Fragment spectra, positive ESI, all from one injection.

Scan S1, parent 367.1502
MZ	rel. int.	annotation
144.081	61	C10H10N+
156.081	59	C11H10N+
168.081	17	C12H10N+
170.060	34	C11H8NO+
184.075	43	C12H10NO+
188.071	46	C11H10NO2+
202.086	47	C12H12NO2+
212.071	19
229.097	70	C13H13N2O2+
230.081	100	C13H12NO3+
247.108	56
258.113	20	C15H16NO3+
332.111	21
367.151	41	C17H23N2O7+ precursor
What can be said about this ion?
Tentative: 1-beta-D-Glucopyranosyl-L-tryptophan (C17H22N2O7, [M+H]+), NC(Cc1cn(C2OC(CO)C(O)C(O)C2O)c2ccccc12)C(=O)O, or a close isomer. Belongs to Nucleosides, nucleotides, and analogues / Nucleoside and nucleotide analogues. RT 0.5 min.

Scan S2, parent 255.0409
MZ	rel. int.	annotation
65.005	5	CH5OS+
86.089	5
110.071	23
120.080	12	C8H10N+
156.077	58
191.043	100	C7H8N2NaO3+ (loss of CH4OS)
232.928	9
236.832	7
237.031	59	C8H10N2NaO3S+ (loss of H2O)
255.041	32	C8H12N2NaO4S+ precursor
What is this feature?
Composition C8H12N2NaO4S+; not identified further. Another ion of the same compound would help confirm this. Estimated probability 0.96. RT 0.5 min.

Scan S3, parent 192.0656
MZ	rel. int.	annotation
84.960	19
102.970	3
116.930	3
133.065	3
146.060	100	C9H8NO+ (loss of CH2O2)
179.193	3
192.065	10	C10H10NO3+ precursor
What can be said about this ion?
Ion C10H10NO3+, likely [M+H]+ of C10H9NO3; structure open. Estimated probability 0.98. RT 1.5 min.
Candidates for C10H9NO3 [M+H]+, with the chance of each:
5-hydroxyindole-3-acetic acid, O=C(O)Cc1c[nH]c2ccc(O)cc12, p=29%
other, p=71%

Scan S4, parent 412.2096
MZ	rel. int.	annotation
86.097	14	C5H12N+
100.043	7
104.107	100	C5H14NO+
184.074	90	C5H15NO4P+
198.981	7
412.208	12	C17H35NO8P+ precursor
Which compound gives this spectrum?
Ion C17H35NO8P+, likely [M+H]+ of C17H34NO8P; structure open. Likely class: Glycerophospholipids. Estimated probability 0.96. RT 2.7 min.

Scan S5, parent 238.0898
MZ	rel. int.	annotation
84.960	10
86.006	13	C3H4NS+
107.085	7	C8H11+
118.864	8
134.097	100	C9H12N+
151.058	10	C9H11S+ (loss of C3H5NO2)
192.084	39	C11H14NS+ (loss of CH2O2)
215.187	6
238.090	89	C12H16NO2S+ precursor
What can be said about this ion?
Ion C12H16NO2S+, likely [M+H]+ of C12H15NO2S; structure open. Likely class: Carboxylic acids and derivatives. Estimated probability 0.90. RT 3.2 min.
Candidates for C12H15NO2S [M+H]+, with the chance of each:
2-(3,5-dimethylphenyl)-1,3-thiazolidine-4-carboxylic acid, Cc1cc(C)cc(C2NC(C(=O)O)CS2)c1, p=30%
2-(3,4-dimethylphenyl)-1,3-thiazolidine-4-carboxylic acid, Cc1ccc(C2NC(C(=O)O)CS2)cc1C, p=27%
2-(2,5-dimethylphenyl)-1,3-thiazolidine-4-carboxylic acid, Cc1ccc(C)c(C2NC(C(=O)O)CS2)c1, p=3%
other, p=40%

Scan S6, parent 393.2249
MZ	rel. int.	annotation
77.915	4
192.837	5
208.050	6
213.038	5	C7H10NaO6+
281.735	5
375.215	26	C20H32NaO5+ (loss of H2O)
393.225	100	C20H34NaO6+ precursor
What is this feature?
Composition C20H34NaO6+; not identified further. Estimated probability 0.90. RT 3.9 min.
Candidates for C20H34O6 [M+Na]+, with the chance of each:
Kalmanol, CC1(O)CC2(O)CC(O)C3(O)C(CC(O)C3(C)C)C(C)(O)C3CCC1C32, p=11%
6-keto-PGF1a, CCCCCC(O)C=CC1C(O)CC(O)C1CC(=O)CCCCC(=O)O, p=8%
grayanotoxin III, CC1(O)CC23CC(O)C4(O)C(CC(O)C4(C)C)C(C)(O)C2CCC1C3O, p=5%
other, p=76%

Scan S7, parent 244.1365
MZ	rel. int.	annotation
56.050	25	C3H6N+
58.995	26	C2H3S+
67.055	37	C5H7+
73.011	35	C3H5S+
79.054	50	C6H7+
81.070	56	C6H9+
93.070	93	C7H9+
95.086	31	C7H11+
121.101	78	C9H13+
132.012	80	C4H6NO2S+
140.143	80	C9H18N+
155.089	28	C9H15S+ (loss of C3H7NO2)
198.131	21	C11H20NS+ (loss of CH2O2)
244.137	100	C12H22NO2S+ precursor
What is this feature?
Composition C12H22NO2S+; not identified further. Likely class: Carboxylic acids and derivatives. Estimated probability 0.98. RT 4.1 min.

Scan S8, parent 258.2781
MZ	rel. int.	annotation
54.973	2
57.070	4	C4H9+
58.066	11	C3H8N+
63.908	2
76.076	13	C3H10NO+
205.821	2
258.279	100	C16H36NO+ precursor
Which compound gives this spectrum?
Ion C16H36NO+, likely [M+H]+ of C16H35NO; structure open. Estimated probability 0.95. RT 5.3 min.

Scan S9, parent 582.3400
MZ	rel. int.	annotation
57.070	27	C4H9+
71.086	34	C5H11+
81.070	24	C6H9+
85.101	10	C6H13+
95.086	12	C7H11+
97.101	11	C7H13+
98.984	9	H4O4P+
101.024	24	C4H5O3+
109.101	12	C8H13+
142.026	59	C2H9NO4P+
155.010	26	C3H8O5P+
175.060	42	C7H11O5+
341.304	59	C21H41O3+
441.322	100	C25H45O6+
Annotation?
Composition C27H53NO10P+; not identified further. Likely class: Glycerophospholipids. Estimated probability 0.99. RT 6.9 min.

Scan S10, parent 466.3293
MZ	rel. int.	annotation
69.070	3
81.070	2
84.081	13	C5H10N+
98.984	2
100.016	2
153.017	2
155.011	13	C3H8O5P+
270.792	2
294.315	100	C20H40N+
295.319	12
312.326	41	C20H42NO+
392.294	4	C20H43NO4P+ (loss of C3H6O2)
448.318	20	C23H47NO5P+ (loss of H2O)
466.329	16	C23H49NO6P+ precursor
Best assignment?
Ion C23H49NO6P+, likely [M+H]+ of C23H48NO6P; structure open. Likely class: Glycerophospholipids. Estimated probability 0.95. RT 7.0 min.

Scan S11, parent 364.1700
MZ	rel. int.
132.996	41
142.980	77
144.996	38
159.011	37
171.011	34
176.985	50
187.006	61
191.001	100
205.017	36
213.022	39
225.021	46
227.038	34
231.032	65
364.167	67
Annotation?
Unknown. RT 7.8 min.

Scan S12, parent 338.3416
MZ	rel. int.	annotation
72.081	7	C4H10N+
83.086	11	C6H11+
95.086	10	C7H11+
97.101	6	C7H13+
322.118	6
338.342	100	C22H44NO+ precursor
Identity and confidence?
Ion C22H44NO+, likely [M+H]+ of C22H43NO; structure open. Estimated probability 0.77. RT 9.3 min.

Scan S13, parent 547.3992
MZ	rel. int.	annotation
50.913	5
57.070	37	C4H9+
59.019	6
67.055	7	C5H7+
71.086	46	C5H11+
95.086	12	C7H11+
97.101	9	C7H13+
99.967	7
113.133	6	C8H17+
193.013	95	C9H5O5+
264.269	17
305.139	100	C17H21O5+
Identity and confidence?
Composition C33H55O6+; not identified further. Likely class: Benzene and substituted derivatives. Estimated probability 1.00. RT 10.1 min.

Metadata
Species: Mus musculus
Acquired on: Q Exactive
Preparation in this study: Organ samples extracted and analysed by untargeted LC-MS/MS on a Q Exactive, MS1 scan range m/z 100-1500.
Sex: female
Material: brain
Project: ABX 3D Mouse Plates 22-28
